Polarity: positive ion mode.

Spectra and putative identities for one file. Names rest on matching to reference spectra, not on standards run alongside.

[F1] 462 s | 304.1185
226.8938:5 208.8829:7 207.0653:64[C11H11O4+ (loss of C5H7NO)] 192.0418:5 179.0703:11[C10H11O3+] 175.0390:100[C10H7O3+] 160.0154:8 147.0439:37[C9H7O2+] 119.0490:25[C8H7O+] 91.0540:8[C7H7+]
ID: The ion is C16H18NO5+. Class: Cinnamic acids and derivatives. Estimated probability 1.00.

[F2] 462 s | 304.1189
207.0654:64[C11H11O4+ (loss of C5H7NO)] 193.0496:4 192.0418:6 179.0703:11[C10H11O3+] 175.0390:100[C10H7O3+] 160.0154:7 147.0439:36[C9H7O2+] 119.0489:24[C8H7O+] 98.0598:5[C5H8NO+] 91.0540:9[C7H7+]
ID: The ion is C16H18NO5+. Class: Cinnamic acids and derivatives. Estimated probability 1.00.

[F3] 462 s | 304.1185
208.8828:5 207.0651:64[C11H11O4+ (loss of C5H7NO)] 192.0415:5 179.0703:12[C10H11O3+] 175.0389:100[C10H7O3+] 160.0153:8 147.0438:36[C9H7O2+] 119.0490:24[C8H7O+] 98.0598:4[C5H8NO+] 91.0541:10[C7H7+]
ID: The ion is C16H18NO5+. Class: Cinnamic acids and derivatives. Estimated probability 1.00.

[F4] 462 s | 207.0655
164.0466:24[C9H8O3+•] 160.0153:31 149.0230:18[C8H5O3+ (loss of C3H6O)] 147.0437:64[C9H7O2+ (loss of C2H4O2)] 146.0360:18[C9H6O2+•] 132.0204:24 119.0488:72[C8H7O+ (loss of C3H4O3)] 116.9716:28 115.9638:73 91.0539:100[C7H7+]
ID: The ion is C11H11O4+. Class: Cinnamic acids and derivatives. May be an in-source fragment. Estimated probability 1.00.

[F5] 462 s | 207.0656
164.0466:23[C9H8O3+•] 160.0153:30 149.0232:20[C8H5O3+ (loss of C3H6O)] 147.0438:70[C9H7O2+ (loss of C2H4O2)] 146.0360:19[C9H6O2+•] 132.0203:26 119.0489:72[C8H7O+ (loss of C3H4O3)] 116.9717:18 115.9638:45 91.0539:100[C7H7+]
ID: The ion is C11H11O4+. Class: Cinnamic acids and derivatives. May be an in-source fragment. Estimated probability 1.00.

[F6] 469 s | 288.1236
191.0705:100[C11H11O3+ (loss of C5H7NO)] 176.0472:3 163.0755:23[C10H11O2+] 160.0520:3 148.0518:5
ID: The ion is C16H18NO4+. Class: Cinnamic acids and derivatives. Estimated probability 1.00.

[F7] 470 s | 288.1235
191.0703:100[C11H11O3+ (loss of C5H7NO)] 176.0456:2 163.0753:22[C10H11O2+] 148.0522:3
ID: The ion is C16H18NO4+. Class: Cinnamic acids and derivatives. Estimated probability 1.00.

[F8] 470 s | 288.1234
191.0702:100[C11H11O3+ (loss of C5H7NO)] 176.0470:3 163.0753:23[C10H11O2+] 160.0519:3 148.0518:5
ID: The ion is C16H18NO4+. Class: Cinnamic acids and derivatives. Estimated probability 1.00.

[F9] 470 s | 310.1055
310.1052:71[precursor] 302.3255:7 280.7161:7 191.0702:51[C11H11O3+] 125.1018:8 120.0417:100[C5H7NNaO+] 73.0282:8[C3H5O2+] 54.9309:6
ID: Likely formula C16H17NO4 ([M+Na]+, ion C16H17NNaO4+). Estimated probability 0.94.
Chance of each structure for C16H17NO4 [M+Na]+: Noroxymorphone, O=C1CCC2(O)C3Cc4ccc(O)c5c4C2(CCN3)C1O5 (29%) | 3,4,5-trimethoxy-N-phenylbenzamide, COc1cc(C(=O)Nc2ccccc2)cc(OC)c1OC (3%) | other (68%)

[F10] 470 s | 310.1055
310.1055:68[precursor] 250.8741:5 228.9855:5 191.0701:46[C11H11O3+] 148.0505:6 120.0417:100[C5H7NNaO+] 93.0702:6[C7H9+] 79.8749:5
ID: Likely formula C16H17NO4 ([M+Na]+, ion C16H17NNaO4+). Estimated probability 0.95.
Chance of each structure for C16H17NO4 [M+Na]+: Noroxymorphone, O=C1CCC2(O)C3Cc4ccc(O)c5c4C2(CCN3)C1O5 (28%) | 3,4,5-trimethoxy-N-phenylbenzamide, COc1cc(C(=O)Nc2ccccc2)cc(OC)c1OC (4%) | other (68%)

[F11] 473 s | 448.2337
314.1145:15[C18H18O5+•] 247.0966:9[C14H15O4+] 219.1015:11[C13H15O3+] 217.0860:32[C13H13O3+] 205.0859:8[C12H13O3+] 203.1067:20[C13H15O2+] 165.0547:100[C9H9O3+] 161.0959:9[C11H13O+] 151.0753:69[C9H11O2+] 81.0334:69[C5H5O+]
ID: Likely formula C24H30O7 ([M+NH4]+, ion C24H34NO7+). Estimated probability 0.98.

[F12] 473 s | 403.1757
314.1149:14[C18H18O5+•] 217.0858:27[C13H13O3+] 205.0859:7[C12H13O3+] 203.1068:11[C13H15O2+] 189.0909:7[C12H13O2+] 188.0831:6 165.0546:100[C9H9O3+] 161.0961:8[C11H13O+] 151.0753:48[C9H11O2+] 81.0334:56[C5H5O+]
ID: The ion is C22H27O7+. Class: Furanoid lignans. Estimated probability 1.00.

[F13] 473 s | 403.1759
314.1144:14[C18H18O5+•] 217.0857:25[C13H13O3+] 205.0856:6[C12H13O3+] 203.1064:10[C13H15O2+] 189.0907:7[C12H13O2+] 172.0882:6 165.0544:100[C9H9O3+] 161.0958:7[C11H13O+] 151.0751:45[C9H11O2+] 81.0333:53[C5H5O+]
ID: The ion is C22H27O7+. Class: Furanoid lignans. Estimated probability 1.00.

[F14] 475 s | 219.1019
201.0909:23[C13H13O2+ (loss of H2O)] 189.0912:42[C12H13O2+ (loss of CH2O)] 186.0678:28[C12H10O2+•] 174.0677:100[C11H10O2+•] 159.0804:21[C11H11O+ (loss of C2H4O2)] 158.0727:28[C11H10O+•] 157.0647:24[C11H9O+ (loss of C2H6O2)] 141.0697:42[C11H9+ (loss of C2H6O3)] 131.0853:44[C10H11+ (loss of C3H4O3)] 129.0697:46[C10H9+ (loss of C3H6O3)]
ID: The ion is C13H15O3+. Estimated probability 1.00.

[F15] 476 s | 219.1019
201.0903:19[C13H13O2+ (loss of H2O)] 189.0913:41[C12H13O2+ (loss of CH2O)] 186.0677:25[C12H10O2+•] 174.0673:100[C11H10O2+•] 159.0801:17[C11H11O+ (loss of C2H4O2)] 158.0720:27[C11H10O+•] 157.0643:24[C11H9O+ (loss of C2H6O2)] 141.0695:49[C11H9+ (loss of C2H6O3)] 131.0851:45[C10H11+ (loss of C3H4O3)] 129.0695:47[C10H9+ (loss of C3H6O3)]
ID: The ion is C13H15O3+. Estimated probability 1.00.

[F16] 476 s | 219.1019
201.0909:21[C13H13O2+ (loss of H2O)] 189.0911:44[C12H13O2+ (loss of CH2O)] 186.0677:27[C12H10O2+•] 174.0677:100[C11H10O2+•] 159.0804:17[C11H11O+ (loss of C2H4O2)] 158.0726:29[C11H10O+•] 157.0648:21[C11H9O+ (loss of C2H6O2)] 141.0698:46[C11H9+ (loss of C2H6O3)] 131.0854:48[C10H11+ (loss of C3H4O3)] 129.0698:52[C10H9+ (loss of C3H6O3)]
ID: The ion is C13H15O3+. Estimated probability 1.00.

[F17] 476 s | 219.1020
201.0910:23[C13H13O2+ (loss of H2O)] 189.0909:44[C12H13O2+ (loss of CH2O)] 186.0674:23[C12H10O2+•] 174.0675:100[C11H10O2+•] 159.0806:20[C11H11O+ (loss of C2H4O2)] 158.0724:29[C11H10O+•] 157.0645:20[C11H9O+ (loss of C2H6O2)] 141.0695:50[C11H9+ (loss of C2H6O3)] 131.0853:43[C10H11+ (loss of C3H4O3)] 129.0695:47[C10H9+ (loss of C3H6O3)]
ID: The ion is C13H15O3+. Estimated probability 1.00.

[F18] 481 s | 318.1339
221.0811:100[C12H13O4+ from *C(=O)C=Cc1cc(OC)c(OC)c(OC)c1] 206.0577:17[C11H10O4+•] 193.0862:32[C11H13O3+ from *C=Cc1cc(OC)c(OC)c(OC)c1] 191.0703:3[C11H11O3+] 191.0340:10[C10H7O4+] 190.0626:44[C11H10O3+•] 189.0548:4[C11H9O3+] 178.0627:8 162.0676:9 147.0441:3[C9H7O2+ coumaroyl acylium]
ID: Neutral formula C17H19NO5 ([M+H]+); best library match Piperlongumine, SMILES O=C1C=CCCN1C(=O)C=Cc1cc(OC)c(OC)c(OC)c1. Stereochemistry is not determined. Belongs to Cinnamic acids and derivatives.

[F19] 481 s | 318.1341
221.0811:100[C12H13O4+ from *C(=O)C=Cc1cc(OC)c(OC)c(OC)c1] 206.0578:18[C11H10O4+•] 193.0862:34[C11H13O3+ from *C=Cc1cc(OC)c(OC)c(OC)c1] 191.0704:3[C11H11O3+] 191.0341:9[C10H7O4+] 190.0626:45[C11H10O3+•] 189.0549:4[C11H9O3+] 178.0628:8 163.0392:3[C9H7O3+ caffeoyl acylium] 162.0677:9
ID: [M+H]+ of Piperlongumine (C17H19NO5); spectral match. COc1cc(C=CC(=O)N2CCC=CC2=O)cc(OC)c1OC Regioisomers cannot be ruled out by MS2. Compound class: Phenylpropanoids and polyketides > Cinnamic acids and derivatives.

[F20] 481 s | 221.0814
193.0863:31[C11H13O3+ (loss of CO)] 191.0342:28[C10H7O4+ (loss of C2H6)] 190.0627:63[C11H10O3+•] 178.0628:51[C10H10O3+•] 175.0393:54[C10H7O3+ (loss of C2H6O)] 163.0391:100[C9H7O3+ (loss of C3H6O)] 162.0677:56[C10H10O2+•] 147.0441:79[C9H7O2+ (loss of C3H6O2)] 135.0440:33[C8H7O2+ (loss of C4H6O2)] 130.0413:26[C9H6O+•]
ID: The ion is C12H13O4+. Class: Cinnamic acids and derivatives. May be an in-source fragment. Estimated probability 1.00.

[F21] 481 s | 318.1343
221.0811:100[C12H13O4+ from *C(=O)C=Cc1cc(OC)c(OC)c(OC)c1] 206.0577:18[C11H10O4+•] 193.0862:34[C11H13O3+ from *C=Cc1cc(OC)c(OC)c(OC)c1] 191.0703:3[C11H11O3+] 191.0341:10[C10H7O4+] 190.0626:45[C11H10O3+•] 189.0549:4[C11H9O3+] 178.0627:9 163.0391:3[C9H7O3+ caffeoyl acylium] 162.0677:9
ID: Level 2: Piperlongumine | C17H19NO5 | [M+H]+ | COc1cc(C=CC(=O)N2CCC=CC2=O)cc(OC)c1OC Regioisomers cannot be ruled out by MS2. Belongs to Phenylpropanoids and polyketides > Cinnamic acids and derivatives.

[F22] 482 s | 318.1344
221.0811:100[C12H13O4+ from *C(=O)C=Cc1cc(OC)c(OC)c(OC)c1] 206.0577:17[C11H10O4+•] 193.0862:34[C11H13O3+ from *C=Cc1cc(OC)c(OC)c(OC)c1] 191.0704:4[C11H11O3+] 191.0341:9[C10H7O4+] 190.0626:45[C11H10O3+•] 189.0549:4[C11H9O3+] 178.0627:9 162.0677:9 147.0441:3[C9H7O2+ coumaroyl acylium]
ID: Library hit: Piperlongumine; C17H19NO5; [M+H]+; c1c(C=CC(=O)N2CCC=CC2=O)cc(OC)c(OC)c1OC. Belongs to Phenylpropanoids and polyketides > Cinnamic acids and derivatives.

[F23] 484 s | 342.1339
175.0388:100[C10H7O3+] 163.0387:15[C9H7O3+] 151.0750:11[C9H11O2+] 145.0280:32[C9H5O2+] 119.0487:3 117.0331:3
ID: The ion is C19H20NO5+. Estimated probability 1.00.

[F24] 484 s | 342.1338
175.0388:100[C10H7O3+] 163.0387:15[C9H7O3+] 151.0751:10[C9H11O2+] 145.0281:31[C9H5O2+] 119.0488:2 117.0331:3 91.0539:2
ID: The ion is C19H20NO5+. Estimated probability 1.00.

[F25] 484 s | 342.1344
175.0390:100[C10H7O3+] 163.0389:16[C9H7O3+] 151.0752:10[C9H11O2+] 145.0282:31[C9H5O2+] 119.0489:2 117.0333:3
ID: The ion is C19H20NO5+. Estimated probability 1.00.

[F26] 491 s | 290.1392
207.0653:63[C11H11O4+ (loss of C5H9N)] 192.0418:5 175.0390:100[C10H7O3+] 157.0395:3 147.0439:41[C9H7O2+] 119.0490:32[C8H7O+] 110.0599:11[C6H8NO+] 91.0541:8[C7H7+] 82.0650:4[C5H8N+] 82.0286:4[C4H4NO+]
ID: Likely formula C16H19NO4 ([M+H]+, ion C16H20NO4+). Class: Cinnamic acids and derivatives. Estimated probability 0.90.
Chance of each structure for C16H19NO4 [M+H]+: COc1cc(C=CC(=O)N2C=CCCC2)cc(OC)c1O (in silico) (16%) | other (84%)

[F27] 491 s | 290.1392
207.0651:62[C11H11O4+ (loss of C5H9N)] 192.0416:5 175.0389:100[C10H7O3+] 157.0395:3 147.0438:41[C9H7O2+] 119.0490:32[C8H7O+] 110.0599:11[C6H8NO+] 91.0541:8[C7H7+] 82.0650:4[C5H8N+] 82.0286:4[C4H4NO+]
ID: Likely formula C16H19NO4 ([M+H]+, ion C16H20NO4+). Class: Cinnamic acids and derivatives. Estimated probability 0.90.
Chance of each structure for C16H19NO4 [M+H]+: COc1cc(C=CC(=O)N2C=CCCC2)cc(OC)c1O (in silico) (16%) | other (84%)

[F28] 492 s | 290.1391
207.0652:64[C11H11O4+ (loss of C5H9N)] 192.0416:5 175.0388:100[C10H7O3+] 157.0394:3 147.0437:41[C9H7O2+] 119.0488:31[C8H7O+] 110.0597:12[C6H8NO+] 91.0539:8[C7H7+] 82.0648:4 82.0284:4
ID: Likely formula C16H19NO4 ([M+H]+, ion C16H20NO4+). Class: Cinnamic acids and derivatives. Estimated probability 0.90.
Chance of each structure for C16H19NO4 [M+H]+: COc1cc(C=CC(=O)N2C=CCCC2)cc(OC)c1O (in silico) (16%) | other (84%)

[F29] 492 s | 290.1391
207.0651:64[C11H11O4+ (loss of C5H9N)] 192.0413:6 175.0388:100[C10H7O3+] 157.0394:3 147.0437:39[C9H7O2+] 119.0488:32[C8H7O+] 110.0597:11[C6H8NO+] 91.0539:8[C7H7+] 82.0648:4[C5H8N+] 82.0284:5[C4H4NO+]
ID: Likely formula C16H19NO4 ([M+H]+, ion C16H20NO4+). Class: Cinnamic acids and derivatives. Estimated probability 0.90.
Chance of each structure for C16H19NO4 [M+H]+: COc1cc(C=CC(=O)N2C=CCCC2)cc(OC)c1O (in silico) (16%) | other (84%)

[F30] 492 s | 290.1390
207.0652:63[C11H11O4+ (loss of C5H9N)] 192.0416:5 175.0389:100[C10H7O3+] 157.0395:3 147.0439:40[C9H7O2+] 119.0490:31[C8H7O+] 110.0599:11[C6H8NO+] 91.0541:9[C7H7+] 82.0650:5[C5H8N+] 82.0286:4
ID: Likely formula C16H19NO4 ([M+H]+, ion C16H20NO4+). Class: Cinnamic acids and derivatives. Estimated probability 0.90.
Chance of each structure for C16H19NO4 [M+H]+: COc1cc(C=CC(=O)N2C=CCCC2)cc(OC)c1O (in silico) (16%) | other (84%)

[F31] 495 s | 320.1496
221.0806:100[C12H13O4+ from *C(=O)C=Cc1cc(OC)c(OC)c(OC)c1] 206.0571:17[C11H10O4+•] 193.0856:29[C11H13O3+ from *C=Cc1cc(OC)c(OC)c(OC)c1] 191.0697:3 191.0336:9 190.0622:39[C11H10O3+•] 189.0544:3[C11H9O3+] 178.0623:7 163.0387:3[C9H7O3+ caffeoyl acylium] 162.0673:8
ID: Neutral formula C17H21NO5 ([M+H]+); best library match Dihydropiplartine, SMILES COc1cc(C=CC(=O)N2CCCCC2=O)cc(OC)c1OC.

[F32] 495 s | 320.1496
221.0808:100[C12H13O4+ from *C(=O)C=Cc1cc(OC)c(OC)c(OC)c1] 206.0572:15[C11H10O4+•] 193.0856:27[C11H13O3+ from *C=Cc1cc(OC)c(OC)c(OC)c1] 191.0702:4 191.0336:6 190.0623:39[C11H10O3+•] 178.0627:6 163.0756:3 162.0674:8 147.0435:4[C9H7O2+ coumaroyl acylium]
ID: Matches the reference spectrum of Dihydropiplartine. Formula C17H21NO5, ion [M+H]+, structure COc1cc(C=CC(=O)N2CCCCC2=O)cc(OC)c1OC.

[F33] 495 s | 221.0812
193.0857:33[C11H13O3+ (loss of CO)] 191.0334:28[C10H7O4+ (loss of C2H6)] 190.0621:63[C11H10O3+•] 178.0623:49[C10H10O3+•] 175.0388:49[C10H7O3+ (loss of C2H6O)] 163.0386:100[C9H7O3+ (loss of C3H6O)] 162.0672:64[C10H10O2+•] 160.0514:22[C10H8O2+•] 147.0437:77[C9H7O2+ (loss of C3H6O2)] 135.0436:42[C8H7O2+ (loss of C4H6O2)]
ID: The ion is C12H13O4+. Class: Cinnamic acids and derivatives. Estimated probability 1.00.

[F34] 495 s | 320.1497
221.0810:100[C12H13O4+ from *C(=O)C=Cc1cc(OC)c(OC)c(OC)c1] 206.0576:15[C11H10O4+•] 193.0861:29[C11H13O3+ from *C=Cc1cc(OC)c(OC)c(OC)c1] 191.0701:4 191.0339:8 190.0625:40[C11H10O3+•] 189.0549:3[C11H9O3+] 178.0627:7 163.0389:3[C9H7O3+ caffeoyl acylium] 162.0677:8
ID: Putatively Dihydropiplartine (C17H21NO5, [M+H]+): c1(OC)cc(C=CC(=O)N2CCCCC2=O)cc(OC)c1OC No standard was run, so an isomer is possible.

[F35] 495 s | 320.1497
221.0809:100[C12H13O4+ from *C(=O)C=Cc1cc(OC)c(OC)c(OC)c1] 206.0575:16[C11H10O4+•] 193.0860:29[C11H13O3+ from *C=Cc1cc(OC)c(OC)c(OC)c1] 191.0701:3 191.0339:9 190.0624:40[C11H10O3+•] 189.0546:4[C11H9O3+] 178.0626:7 162.0675:8 147.0439:3[C9H7O2+ coumaroyl acylium]
ID: Level 2: Dihydropiplartine | C17H21NO5 | [M+H]+ | C1CCC(=O)N(C(=O)C=Cc2cc(OC)c(OC)c(OC)c2)C1

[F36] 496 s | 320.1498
221.0807:100[C12H13O4+ from *C(=O)C=Cc1cc(OC)c(OC)c(OC)c1] 206.0572:15[C11H10O4+•] 193.0857:28[C11H13O3+ from *C=Cc1cc(OC)c(OC)c(OC)c1] 191.0699:4 191.0336:8 190.0622:39[C11H10O3+•] 189.0545:3[C11H9O3+] 178.0621:8 162.0674:8 147.0439:3[C9H7O2+ coumaroyl acylium]
ID: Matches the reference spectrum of Dihydropiplartine. Formula C17H21NO5, ion [M+H]+, structure C1CCCN(C(=O)C=Cc2cc(OC)c(OC)c(OC)c2)C1=O.

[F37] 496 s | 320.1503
221.0810:100[C12H13O4+ from *C(=O)C=Cc1cc(OC)c(OC)c(OC)c1] 206.0576:15[C11H10O4+•] 193.0860:29[C11H13O3+ from *C=Cc1cc(OC)c(OC)c(OC)c1] 191.0703:3 191.0339:8 190.0624:39[C11H10O3+•] 189.0547:3[C11H9O3+] 178.0625:6 162.0676:7 147.0440:2[C9H7O2+ coumaroyl acylium]
ID: [M+H]+, C17H21NO5, COc1cc(C=CC(=O)N2CCCCC2=O)cc(OC)c1OC, Dihydropiplartine [level 2]

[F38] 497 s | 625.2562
351.0866:100[C20H15O6+] 325.1068:29[C19H17O5+] 308.0688:53 307.0973:12 201.0547:12[C12H9O3+] 177.0550:13[C10H9O3+] 175.0391:19[C10H7O3+] 150.0673:8 149.0593:16[C9H9O2+] 121.0645:41[C8H9O+]
ID: Likely formula C36H36N2O8 ([M+H]+, ion C36H37N2O8+). Estimated probability 0.98.
Chance of each structure for C36H36N2O8 [M+H]+: COc1cc(C=C(Oc2ccc(C=CC(=O)NCCc3ccc(O)cc3)cc2OC)C(=O)NCCc2ccc(O)cc2)ccc1O (19%) | COc1ccc(C=C(Oc2ccc(C=CC(=O)NCCc3ccc(O)cc3)cc2OC)C(=O)NCCc2ccc(O)cc2)cc1O (8%) | Grossamide or its isomer, COc1cc(C2Oc3c(OC)cc(C=CC(=O)NCCc4ccc(O)cc4)cc3C2C(=O)NCCc2ccc(O)cc2)ccc1O (7%) | other (66%)
